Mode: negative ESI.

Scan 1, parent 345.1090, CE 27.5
{{345.1092, 999} [C17H17N2O6- (precursor)] {161.0481, 837} [C9H7NO2-•] {283.1088, 482} [C16H15N2O3- (CH2O3 lost)] {271.1087, 414} [C15H15N2O3- (C2H2O3 lost)] {162.0560, 305} [C9H8NO2-] {160.0401, 244} [C9H6NO2-] {72.9929, 233} [C2HO3-] {193.0381, 156} [C9H7NO4-•] {240.1032, 103} [C15H14NO2-] {327.0984, 97} [C17H15N2O5- (H2O lost)] {59.0138, 65} [C2H3O2-] {133.0531, 52}}
Assignment: Tentative composition C17H17N2O6-. Confidence 0.55.

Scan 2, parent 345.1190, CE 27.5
{{121.0657, 999} [C8H9O-] {109.0657, 893} [C7H9O-] {183.0296, 669} [C8H7O5-] {139.0765, 469} [C8H11O2-] {59.0137, 291} [C2H3O2-] {71.0138, 268} [C3H3O2-] {103.0552, 268} [C8H7-] {168.0061, 255} [C7H4O5-•] {101.0242, 209} [C4H5O3-] {345.1170, 202} [C15H21O9- (precursor)] {161.0450, 193} [C6H9O5-] {110.0372, 189} [C6H6O2-•] {106.0423, 182} [C7H6O-•] {165.0555, 182} [C9H9O3-] {85.0293, 181} [C4H5O2-] {89.0242, 173} [C3H5O3-] {91.0552, 165} [C7H7-] {113.0242, 161} [C5H5O3-] {124.0163, 148} [C6H4O3-•] {182.0220, 148} [C8H6O5-•] {119.0502, 128} [C8H7O-] {111.0814, 122} [C7H11O-]}
Assignment: Ion C15H21O9-, likely [M-H]- of C15H22O9; structure open. Confidence 0.95.
Candidates for C15H22O9 [M-H]-, with the chance of each: aucubin, OCC1=CC(O)C2C=COC(OC3OC(CO)C(O)C(O)C3O)C12 0.21; 8-epi-Grandifloric acid, O=C(O)C1CCC2C=COC(OC3OC(CO)C(O)C(O)C3O)C21 0.12; none of these 0.67

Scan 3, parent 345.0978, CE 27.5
{{345.0979, 999} [C18H17O7- (precursor)] {271.0614, 539} [C15H11O5- (C3H6O2 lost)] {315.0514, 363} [C16H11O7- (C2H6 lost)] {256.0378, 344} [C14H8O5-•] {330.0746, 276} [C17H14O7-•] {283.0253, 214} {212.0478, 119} [C13H8O3-•] {286.0850, 114} [C16H14O5-•] {227.0718, 111} [C14H11O3-] {243.0664, 97} [C14H11O4-] {228.0425, 90} [C13H8O4-•] {211.0404, 65} [C13H7O3-] {239.0352, 62} {151.0399, 58} [C8H7O3-] {240.0426, 58} [C14H8O4-•] {287.0564, 52} [C15H11O6- (C3H6O lost)]}
Assignment: Ion formula C18H17O7-; adduct and structure open. Confidence 1.00.

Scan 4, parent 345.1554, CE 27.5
{{59.0138, 999} [C2H3O2-] {345.1551, 553} [C16H25O8- (precursor)] {89.0243, 551} [C3H5O3-] {71.0137, 376} [C3H3O2-] {121.1021, 256} [C9H13-] {119.0345, 237} [C4H7O4-] {101.0242, 236} [C4H5O3-] {113.0242, 218} [C5H5O3-] {85.0294, 48} [C4H5O2-]}
Assignment: Ion formula C16H25O8-; adduct and structure open. Confidence 1.00.

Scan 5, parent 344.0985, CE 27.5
{{344.0986, 999} [C14H18NO9- (precursor)] {164.0352, 670} [C8H6NO3-] {59.0138, 632} [C2H3O2-] {138.0560, 410} [C7H8NO2-] {71.0137, 273} [C3H3O2-] {89.0243, 240} [C3H5O3-] {120.0453, 229} [C7H6NO-] {101.0244, 195} [C4H5O3-] {113.0246, 152} [C5H5O3-] {119.0346, 104} [C4H7O4-] {300.1089, 77} [C13H18NO7- (CO2 lost)] {180.0666, 70} [C9H10NO3-] {122.0612, 39} [C7H8NO-] {92.0505, 38} [C6H6N-] {136.0401, 38} [C7H6NO2-] {85.0294, 29} [C4H5O2-]}
Assignment: Ion C14H18NO9-, likely [M-H]- of C14H19NO9; structure open. Confidence 1.00.
Candidates for C14H19NO9 [M-H]-, with the chance of each: Cc1ncc(COC2OC(CO)C(O)C(O)C2O)c(C(=O)O)c1O (in silico) 0.12; none of these 0.88

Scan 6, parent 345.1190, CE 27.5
{{59.0137, 999} [C2H3O2-] {97.0657, 251} {73.0293, 241} [C3H5O2-] {101.0242, 189} [C4H5O3-] {71.0138, 179} [C3H3O2-] {345.1146, 172} {141.0558, 94} {161.0453, 86} [C6H9O5-] {79.0552, 85} {133.0531, 84} {123.0450, 77} [C7H7O2-] {89.0243, 76} {113.0244, 71} [C5H5O3-] {203.0558, 64}}
Assignment: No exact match. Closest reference: 2-methyl-3-[(2S,3R,4S,5S,6R)-3,4,5-trihydroxy-6-(hydroxymethyl)oxan-2-yl]oxypyran-4-one, Cc1occc(=O)c1OC1OC(CO)C(O)C(O)C1O ([M+CH3COO]- 347.0984), shifted by -1.9793 (+CH2 -O). So [M+CH3COO]- of C13H18O7. The scaffold is a hypothesis. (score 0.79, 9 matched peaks).

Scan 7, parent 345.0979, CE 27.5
{{315.0876, 999} [C17H15O6- (CH2O lost)] {345.0984, 959} [C18H17O7- (precursor)] {241.0505, 942} [C14H9O4-] {327.0877, 898} [C18H15O6- (H2O lost)] {300.0639, 509} [C16H12O6-•] {256.0738, 469} [C15H12O4-•] {180.0427, 414} [C9H8O4-•] {297.0413, 366} [C16H9O6- (C2H8O lost)] {253.0504, 225} [C15H9O4- (C3H8O3 lost)] {130.0870, 212} {165.0189, 208} [C8H5O4-] {166.0267, 194} [C8H6O4-•] {285.0406, 193} [C15H9O6- (C3H8O lost)] {312.0647, 185} [C17H12O6-•] {209.0454, 180} [C10H9O5-] {121.0292, 96} [C7H5O2-] {212.0327, 94} {225.0549, 94} {213.0553, 74} [C13H9O3-] {301.0719, 69} [C16H13O6- (C2H4O lost)] {194.0215, 68} {296.0687, 66}}
Assignment: Ion formula C18H17O7-; adduct and structure open. Likely class: 2-arylbenzofuran flavonoids. Confidence 1.00.

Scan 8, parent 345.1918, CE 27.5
{{345.1918, 999} [C17H29O7- (precursor)] {159.0661, 659} [C7H11O4-] {95.0500, 157} [C6H7O-] {113.0606, 131} [C6H9O2-] {83.0501, 106} [C5H7O-] {149.0966, 105} [C10H13O-] {125.0607, 84} [C7H9O2-] {85.0658, 81} [C5H9O-] {111.0813, 72} [C7H11O-] {59.0138, 37} [C2H3O2-] {273.1344, 36} [C13H21O6- (C4H8O lost)]}
Assignment: Ion C17H29O7-, likely [M-H]- of C17H30O7; structure open. Confidence 0.84.

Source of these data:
Source given for the study: Selaginella moellendorffii
Instrument: Q Exactive
Project: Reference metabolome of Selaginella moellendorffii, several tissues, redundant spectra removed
